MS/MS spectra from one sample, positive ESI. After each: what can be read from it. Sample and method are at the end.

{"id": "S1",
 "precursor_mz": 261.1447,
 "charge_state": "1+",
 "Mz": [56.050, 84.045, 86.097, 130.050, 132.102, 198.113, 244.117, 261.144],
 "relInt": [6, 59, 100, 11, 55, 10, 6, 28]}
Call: Neutral formula C11H20N2O5 ([M+H]+); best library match gamma-Glutamylleucine, SMILES CC(C)CC(NC(=O)CCC(N)C(=O)O)C(=O)O. Stereochemistry is not determined. (Carboxylic acids and derivatives). Observed at 282 s.
Fragment ions: 56.050: C3H6N+; 84.045: C4H6NO+; 86.097: C5H12N+; 130.050: C5H8NO3+; 132.102: C6H14NO2+; 198.113: C10H16NO3+; 261.144: precursor

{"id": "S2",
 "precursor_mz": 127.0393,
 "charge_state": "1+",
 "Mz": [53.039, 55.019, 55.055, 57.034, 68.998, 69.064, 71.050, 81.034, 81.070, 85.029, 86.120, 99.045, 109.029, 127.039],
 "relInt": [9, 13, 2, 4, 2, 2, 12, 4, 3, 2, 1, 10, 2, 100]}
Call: Ion formula C6H7O3+; adduct and structure open. Likely class: Pyrans. (p = 1.00). Observed at 283 s.
Fragment ions: 53.039: C4H5+; 55.019: C3H3O+; 55.055: C4H7+; 57.034: C3H5O+; 68.998: C3HO2+; 71.050: C4H7O+; 81.034: C5H5O+; 85.029: C4H5O2+; 99.045: C5H7O2+; 109.029: C6H5O2+; 127.039: precursor

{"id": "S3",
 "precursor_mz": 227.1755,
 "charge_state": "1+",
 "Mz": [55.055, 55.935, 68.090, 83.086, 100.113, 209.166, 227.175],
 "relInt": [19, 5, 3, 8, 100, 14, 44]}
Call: Ion formula C12H23N2O2+; adduct and structure open. (p = 1.00). Observed at 281 s.
Fragment ions: 55.055: C4H7+; 83.086: C6H11+; 100.113: C6H14N+; 209.166: C12H21N2O+; 227.175: precursor

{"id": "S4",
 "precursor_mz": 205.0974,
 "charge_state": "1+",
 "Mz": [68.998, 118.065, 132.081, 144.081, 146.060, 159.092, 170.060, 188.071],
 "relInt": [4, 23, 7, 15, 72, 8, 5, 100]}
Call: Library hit: Tryptophan; C11H12N2O2; [M+H]+; OC(=O)C(N)Cc1c[nH]c2ccccc12. The spectrum does not separate it from O=C(O)CNCc1c[nH]c2ccccc12. (Organoheterocyclic compounds > Indoles and derivatives). Observed at 280 s.
Fragment ions: 118.065: C8H8N+; 132.081: C9H10N+; 144.081: C10H10N+; 146.060: C9H8NO+; 159.092: C10H11N2+; 170.060: C11H8NO+; 188.071: C11H10NO2+

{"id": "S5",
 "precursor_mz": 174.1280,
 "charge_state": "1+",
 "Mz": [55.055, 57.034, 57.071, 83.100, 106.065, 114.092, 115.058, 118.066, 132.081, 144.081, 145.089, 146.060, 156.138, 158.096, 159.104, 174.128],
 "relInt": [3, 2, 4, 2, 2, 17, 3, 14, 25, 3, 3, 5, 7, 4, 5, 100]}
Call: Ion formula C12H16N+; adduct and structure open. (p = 1.00). Observed at 281 s.
Structure candidates for C12H15N [M+H]+, most likely first: 40% 2,2,4-Trimethyl-1,2-dihydroquinoline, CC1=CC(C)(C)Nc2ccccc21; 60% none of these
Fragment ions: 55.055: C4H7+; 57.071: C4H9+; 106.065: C7H8N+; 118.066: C8H8N+; 132.081: C9H10N+; 144.081: C10H10N+; 145.089: C10H11N+•; 158.096: C11H12N+; 159.104: C11H13N+•; 174.128: precursor

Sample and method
Species: Mus musculus domesticus
Mass spectrometer: Q Exactive
Material: serum
Data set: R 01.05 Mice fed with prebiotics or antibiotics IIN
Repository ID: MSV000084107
